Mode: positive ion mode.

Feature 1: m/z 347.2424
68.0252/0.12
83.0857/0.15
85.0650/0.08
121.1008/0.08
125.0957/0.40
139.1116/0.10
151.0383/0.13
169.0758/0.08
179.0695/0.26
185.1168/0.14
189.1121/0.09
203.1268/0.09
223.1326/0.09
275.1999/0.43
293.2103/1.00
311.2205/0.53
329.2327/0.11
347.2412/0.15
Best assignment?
Ion C18H35O6+, likely [M+H]+ of C18H34O6; structure open. (p = 0.96). RT 485 s.
Peak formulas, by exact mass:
  347.2412 C18H35O6+ (precursor)
  329.2327 C18H33O5+ loss of H2O
  311.2205 C18H31O4+ loss of 2 H2O
  293.2103 C18H29O3+ loss of 3 H2O
  275.1999 C18H27O2+ loss of H8O4
  203.1268 C10H19O4+
  189.1121 C9H17O4+
  185.1168 C10H17O3+
  179.0695 C10H11O3+
  151.0383 C8H7O3+
  139.1116 C9H15O+
  125.0957 C8H13O+
  121.1008 C9H13+
  85.0650 C5H9O+
  83.0857 C6H11+

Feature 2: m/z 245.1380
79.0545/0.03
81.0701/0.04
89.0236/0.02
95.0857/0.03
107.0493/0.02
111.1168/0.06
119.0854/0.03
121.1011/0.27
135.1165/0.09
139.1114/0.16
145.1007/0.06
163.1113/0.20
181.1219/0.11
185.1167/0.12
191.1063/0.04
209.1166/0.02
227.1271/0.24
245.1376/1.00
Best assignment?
Ion formula C12H21O5+; adduct and structure open. (p = 1.00). RT 476 s.
Peak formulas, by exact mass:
  245.1376 C12H21O5+ (precursor)
  227.1271 C12H19O4+ loss of H2O
  209.1166 C12H17O3+ loss of 2 H2O
  191.1063 C12H15O2+ loss of 3 H2O
  185.1167 C10H17O3+ loss of C2H4O2
  181.1219 C11H17O2+ loss of CH2O2 + H2O
  163.1113 C11H15O+ loss of CH6O4
  145.1007 C11H13+
  139.1114 C9H15O+
  135.1165 C10H15+
  121.1011 C9H13+
  119.0854 C9H11+
  111.1168 C8H15+
  107.0493 C7H7O+
  95.0857 C7H11+
  89.0236 C3H5O3+
  81.0701 C6H9+
  79.0545 C6H7+

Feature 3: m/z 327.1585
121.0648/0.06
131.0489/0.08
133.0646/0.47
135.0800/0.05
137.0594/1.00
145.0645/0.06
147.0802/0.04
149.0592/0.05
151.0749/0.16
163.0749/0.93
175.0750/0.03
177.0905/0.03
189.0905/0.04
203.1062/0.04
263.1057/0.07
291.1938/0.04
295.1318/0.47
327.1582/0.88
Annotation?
Ion formula C20H23O4+; adduct and structure open. (p = 1.00). RT 480 s.
Ranked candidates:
  Secoisolariciresinol, COc1cc(CC(CO)C(CO)Cc2ccc(O)c(OC)c2)ccc1O as [M+H-2H2O]+, p=0.30
  COc1ccc2c(c1)CC(C1COc3ccc(OC)cc3C1)CO2 as [M+H]+, p=0.03
  other, p=0.67
Peak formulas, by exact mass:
  327.1582 C20H23O4+ (precursor)
  295.1318 C19H19O3+ loss of CH4O
  263.1057 C18H15O2+ loss of C2H8O2
  189.0905 C12H13O2+
  163.0749 C10H11O2+
  151.0749 C9H11O2+
  149.0592 C9H9O2+
  147.0802 C10H11O+
  145.0645 C10H9O+
  137.0594 C8H9O2+
  135.0800 C9H11O+
  133.0646 C9H9O+
  131.0489 C9H7O+
  121.0648 C8H9O+

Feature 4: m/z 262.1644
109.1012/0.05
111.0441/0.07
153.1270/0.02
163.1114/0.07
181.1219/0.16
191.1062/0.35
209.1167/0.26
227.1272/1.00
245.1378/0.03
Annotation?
Ion formula C12H24NO5+; adduct and structure open. (p = 1.00). RT 503 s.
Peak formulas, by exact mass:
  227.1272 C12H19O4+ loss of H2O + NH3
  209.1167 C12H17O3+ loss of 2 H2O + NH3
  191.1062 C12H15O2+ loss of H9NO3
  181.1219 C11H17O2+ loss of CH7NO3
  163.1114 C11H15O+ loss of CH9NO4
  111.0441 C6H7O2+
  109.1012 C8H13+

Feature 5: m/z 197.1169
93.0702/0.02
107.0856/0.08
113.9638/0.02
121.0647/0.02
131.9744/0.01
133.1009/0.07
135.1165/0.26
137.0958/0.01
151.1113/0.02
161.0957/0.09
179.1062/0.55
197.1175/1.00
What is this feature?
[M+H]+, C11H16O3, CC1(C)CC(O)CC2(C)OC(=O)C=C12, Loliolide [level 2]. RT 437 s.
Peak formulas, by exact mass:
  197.1175 C11H17O3+ (precursor)
  179.1062 C11H15O2+ loss of H2O
  161.0957 C11H13O+ loss of 2 H2O
  151.1113 C10H15O+ loss of CH2O2
  137.0958 C9H13O+ loss of C2H4O2
  135.1165 C10H15+ loss of CH2O3
  133.1009 C10H13+ loss of CH2O2 + H2O
  121.0647 C8H9O+ loss of C3H8O2
  107.0856 C8H11+ loss of C3H6O3
  93.0702 C7H9+

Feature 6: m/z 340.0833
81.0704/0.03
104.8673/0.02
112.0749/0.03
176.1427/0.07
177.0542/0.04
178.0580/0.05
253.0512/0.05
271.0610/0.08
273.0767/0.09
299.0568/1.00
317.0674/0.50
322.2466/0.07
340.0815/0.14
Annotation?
Unknown. RT 507 s.

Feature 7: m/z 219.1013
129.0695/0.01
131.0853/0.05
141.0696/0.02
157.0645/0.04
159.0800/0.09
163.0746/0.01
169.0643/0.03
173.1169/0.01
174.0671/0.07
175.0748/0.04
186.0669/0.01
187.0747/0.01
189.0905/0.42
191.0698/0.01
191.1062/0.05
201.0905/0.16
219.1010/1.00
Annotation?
Ion formula C13H15O3+; adduct and structure open. (p = 1.00). RT 420 s.
Peak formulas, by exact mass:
  219.1010 C13H15O3+ (precursor)
  201.0905 C13H13O2+ loss of H2O
  191.1062 C12H15O2+ loss of CO
  189.0905 C12H13O2+ loss of CH2O
  175.0748 C11H11O2+ loss of C2H4O
  174.0671 C11H10O2+•
  169.0643 C12H9O+ loss of CH6O2
  159.0800 C11H11O+ loss of C2H4O2
  157.0645 C11H9O+ loss of C2H6O2
  141.0696 C11H9+ loss of C2H6O3
  131.0853 C10H11+ loss of C3H4O3

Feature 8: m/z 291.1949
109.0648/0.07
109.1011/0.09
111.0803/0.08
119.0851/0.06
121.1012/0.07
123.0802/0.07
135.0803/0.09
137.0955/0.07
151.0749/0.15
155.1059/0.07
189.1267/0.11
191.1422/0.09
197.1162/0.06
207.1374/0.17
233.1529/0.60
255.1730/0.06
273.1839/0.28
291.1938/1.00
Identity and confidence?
Ion formula C18H27O3+; adduct and structure open. (p = 0.99). RT 533 s.
Peak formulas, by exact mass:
  291.1938 C18H27O3+ (precursor)
  273.1839 C18H25O2+ loss of H2O
  233.1529 C15H21O2+ loss of C3H6O
  207.1374 C13H19O2+ loss of C5H8O
  197.1162 C11H17O3+ loss of C7H10
  191.1422 C13H19O+
  189.1267 C13H17O+
  155.1059 C9H15O2+
  151.0749 C9H11O2+
  137.0955 C9H13O+
  135.0803 C9H11O+
  123.0802 C8H11O+
  121.1012 C9H13+
  119.0851 C9H11+
  111.0803 C7H11O+
  109.1011 C8H13+
  109.0648 C7H9O+

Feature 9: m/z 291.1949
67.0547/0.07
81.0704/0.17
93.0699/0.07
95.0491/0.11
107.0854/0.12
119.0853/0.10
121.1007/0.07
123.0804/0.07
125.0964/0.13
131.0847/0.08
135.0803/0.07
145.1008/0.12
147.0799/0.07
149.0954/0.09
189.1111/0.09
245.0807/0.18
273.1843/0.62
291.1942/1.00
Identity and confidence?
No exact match. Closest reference: FA 18:2;O3 ([M+H-2H2O]+ 293.2111), shifted by -2.0157 (-H2). That gives C18H27O3+. The scaffold is a hypothesis. RT 469 s.
Peak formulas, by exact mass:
  291.1942 C18H27O3+ (precursor)
  273.1843 C18H25O2+ loss of H2O
  149.0954 C10H13O+
  147.0799 C10H11O+
  145.1008 C11H13+
  135.0803 C9H11O+
  131.0847 C10H11+
  125.0964 C8H13O+
  123.0804 C8H11O+
  121.1007 C9H13+
  119.0853 C9H11+
  107.0854 C8H11+
  95.0491 C6H7O+
  93.0699 C7H9+
  81.0704 C6H9+
  67.0547 C5H7+

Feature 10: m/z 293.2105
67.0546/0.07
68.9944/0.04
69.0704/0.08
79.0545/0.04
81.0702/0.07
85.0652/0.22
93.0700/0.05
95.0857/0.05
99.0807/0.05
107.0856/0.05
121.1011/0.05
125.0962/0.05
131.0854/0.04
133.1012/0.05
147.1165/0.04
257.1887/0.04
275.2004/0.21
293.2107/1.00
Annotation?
Ion formula C18H29O3+; adduct and structure open. (p = 0.99). RT 461 s.
Ranked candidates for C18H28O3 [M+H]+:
  FA 18:4+1O, CCC=CCC1C(=O)C=CC1CCCCCCCC(=O)O, p=0.05
  other, p=0.95
Peak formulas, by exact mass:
  293.2107 C18H29O3+ (precursor)
  275.2004 C18H27O2+ loss of H2O
  257.1887 C18H25O+ loss of 2 H2O
  147.1165 C11H15+
  133.1012 C10H13+
  131.0854 C10H11+
  125.0962 C8H13O+
  121.1011 C9H13+
  107.0856 C8H11+
  99.0807 C6H11O+
  95.0857 C7H11+
  93.0700 C7H9+
  85.0652 C5H9O+
  81.0702 C6H9+
  79.0545 C6H7+
  69.0704 C5H9+
  67.0546 C5H7+

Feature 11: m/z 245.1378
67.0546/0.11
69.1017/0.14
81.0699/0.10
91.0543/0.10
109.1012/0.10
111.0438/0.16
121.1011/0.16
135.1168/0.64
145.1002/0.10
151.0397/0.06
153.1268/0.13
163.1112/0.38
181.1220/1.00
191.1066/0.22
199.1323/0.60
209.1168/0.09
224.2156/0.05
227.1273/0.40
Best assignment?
Unassigned. RT 507 s.

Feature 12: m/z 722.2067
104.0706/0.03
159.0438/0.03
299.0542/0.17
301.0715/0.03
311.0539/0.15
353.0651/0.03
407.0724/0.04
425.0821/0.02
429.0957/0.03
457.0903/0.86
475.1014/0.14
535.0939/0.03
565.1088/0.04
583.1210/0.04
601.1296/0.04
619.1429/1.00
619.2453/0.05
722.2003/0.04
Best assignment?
Unassigned. RT 414 s.

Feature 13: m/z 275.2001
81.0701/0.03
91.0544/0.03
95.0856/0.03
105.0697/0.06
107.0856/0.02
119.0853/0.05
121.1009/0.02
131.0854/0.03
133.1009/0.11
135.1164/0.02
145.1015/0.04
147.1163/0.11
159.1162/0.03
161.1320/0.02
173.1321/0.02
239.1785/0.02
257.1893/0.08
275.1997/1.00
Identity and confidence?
Ion formula C18H27O2+; adduct and structure open. (p = 1.00). RT 548 s.
Peak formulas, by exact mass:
  275.1997 C18H27O2+ (precursor)
  257.1893 C18H25O+ loss of H2O
  239.1785 C18H23+ loss of 2 H2O
  173.1321 C13H17+
  161.1320 C12H17+
  159.1162 C12H15+
  147.1163 C11H15+
  145.1015 C11H13+
  135.1164 C10H15+
  133.1009 C10H13+
  131.0854 C10H11+
  121.1009 C9H13+
  119.0853 C9H11+
  107.0856 C8H11+
  105.0697 C8H9+
  95.0856 C7H11+
  91.0544 C7H7+
  81.0701 C6H9+

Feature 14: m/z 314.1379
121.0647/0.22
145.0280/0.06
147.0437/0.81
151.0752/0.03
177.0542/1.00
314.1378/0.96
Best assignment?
Ion formula C18H20NO4+; adduct and structure open. (p = 1.00). RT 510 s.
Peak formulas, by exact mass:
  314.1378 C18H20NO4+ (precursor)
  177.0542 C10H9O3+
  147.0437 C9H7O2+
  145.0280 C9H5O2+
  121.0647 C8H9O+

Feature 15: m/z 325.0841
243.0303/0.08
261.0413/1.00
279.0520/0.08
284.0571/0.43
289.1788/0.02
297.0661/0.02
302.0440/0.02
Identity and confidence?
Not annotated. RT 469 s.

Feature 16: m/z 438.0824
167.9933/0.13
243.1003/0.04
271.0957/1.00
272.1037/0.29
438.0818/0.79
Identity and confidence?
Not annotated. RT 462 s.

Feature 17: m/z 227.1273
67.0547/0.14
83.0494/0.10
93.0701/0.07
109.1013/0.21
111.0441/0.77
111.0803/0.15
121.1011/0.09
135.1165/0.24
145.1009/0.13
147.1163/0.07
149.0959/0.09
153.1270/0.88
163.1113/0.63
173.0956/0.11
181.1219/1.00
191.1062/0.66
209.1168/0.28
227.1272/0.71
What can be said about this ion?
Ion formula C12H19O4+; adduct and structure open. (p = 1.00). RT 503 s.
Peak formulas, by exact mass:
  227.1272 C12H19O4+ (precursor)
  209.1168 C12H17O3+ loss of H2O
  191.1062 C12H15O2+ loss of 2 H2O
  181.1219 C11H17O2+ loss of CH2O2
  173.0956 C12H13O+ loss of 3 H2O
  163.1113 C11H15O+ loss of CH2O2 + H2O
  153.1270 C10H17O+ loss of C2H2O3
  149.0959 C10H13O+ loss of C2H6O3
  147.1163 C11H15+ loss of CH4O4
  145.1009 C11H13+ loss of CH6O4
  135.1165 C10H15+ loss of C2H4O4
  121.1011 C9H13+
  111.0803 C7H11O+
  111.0441 C6H7O2+
  109.1013 C8H13+
  93.0701 C7H9+
  83.0494 C5H7O+
  67.0547 C5H7+

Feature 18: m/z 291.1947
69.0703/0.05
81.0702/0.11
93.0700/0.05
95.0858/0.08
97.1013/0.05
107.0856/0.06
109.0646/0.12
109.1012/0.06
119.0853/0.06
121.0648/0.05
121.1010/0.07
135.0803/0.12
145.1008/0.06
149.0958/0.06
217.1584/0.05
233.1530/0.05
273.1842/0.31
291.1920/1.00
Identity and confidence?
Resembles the [M+H-2H2O]+ spectrum of FA 18:2;O3 (m/z 293.2111); the precursor differs by -H2. That gives C18H27O3+. The link is tentative. RT 555 s.
Peak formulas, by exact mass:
  291.1920 C18H27O3+ (precursor)
  273.1842 C18H25O2+ loss of H2O
  149.0958 C10H13O+
  145.1008 C11H13+
  135.0803 C9H11O+
  121.1010 C9H13+
  121.0648 C8H9O+
  119.0853 C9H11+
  109.1012 C8H13+
  109.0646 C7H9O+
  107.0856 C8H11+
  97.1013 C7H13+
  95.0858 C7H11+
  93.0700 C7H9+
  81.0702 C6H9+
  69.0703 C5H9+

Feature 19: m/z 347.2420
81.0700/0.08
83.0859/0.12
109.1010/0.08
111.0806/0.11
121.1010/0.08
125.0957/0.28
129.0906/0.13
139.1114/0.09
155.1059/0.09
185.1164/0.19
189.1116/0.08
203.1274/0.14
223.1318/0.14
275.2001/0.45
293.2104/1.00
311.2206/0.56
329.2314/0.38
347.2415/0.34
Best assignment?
Ion C18H35O6+, likely [M+H]+ of C18H34O6; structure open. (p = 0.99). RT 526 s.
Peak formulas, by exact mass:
  347.2415 C18H35O6+ (precursor)
  329.2314 C18H33O5+ loss of H2O
  311.2206 C18H31O4+ loss of 2 H2O
  293.2104 C18H29O3+ loss of 3 H2O
  275.2001 C18H27O2+ loss of H8O4
  203.1274 C10H19O4+
  189.1116 C9H17O4+
  185.1164 C10H17O3+
  155.1059 C9H15O2+
  139.1114 C9H15O+
  129.0906 C7H13O2+
  125.0957 C8H13O+
  121.1010 C9H13+
  111.0806 C7H11O+
  109.1010 C8H13+
  83.0859 C6H11+
  81.0700 C6H9+

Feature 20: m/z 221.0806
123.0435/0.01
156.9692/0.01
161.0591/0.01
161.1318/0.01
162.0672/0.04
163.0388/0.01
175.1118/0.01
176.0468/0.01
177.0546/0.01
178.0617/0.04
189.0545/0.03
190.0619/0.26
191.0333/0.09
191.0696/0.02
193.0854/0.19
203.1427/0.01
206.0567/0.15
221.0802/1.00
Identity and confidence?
3,4,5-Trimethoxycinnamic acid, C12H14O5, [M+H-H2O]+, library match (level 2). SMILES COc1cc(C=CC(=O)O)cc(OC)c1OC. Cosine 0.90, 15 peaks. RT 539 s.
Peak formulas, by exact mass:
  221.0802 C12H13O4+ (precursor)
  206.0567 C11H10O4+•
  193.0854 C11H13O3+ loss of CO
  191.0696 C11H11O3+ loss of CH2O
  191.0333 C10H7O4+ loss of C2H6
  190.0619 C11H10O3+•
  189.0545 C11H9O3+ loss of CH4O
  178.0617 C10H10O3+•
  177.0546 C10H9O3+ feruloyl acylium
  163.0388 C9H7O3+ caffeoyl acylium
  162.0672 C10H10O2+•
  161.0591 C10H9O2+ loss of C2H4O2

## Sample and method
Species: Solanum asperum
Acquired on: Q Exactive Plus
Preparation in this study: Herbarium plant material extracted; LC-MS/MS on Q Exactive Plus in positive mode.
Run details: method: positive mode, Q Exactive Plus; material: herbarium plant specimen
Dataset: RFA Herbarium Solanum samples 2018
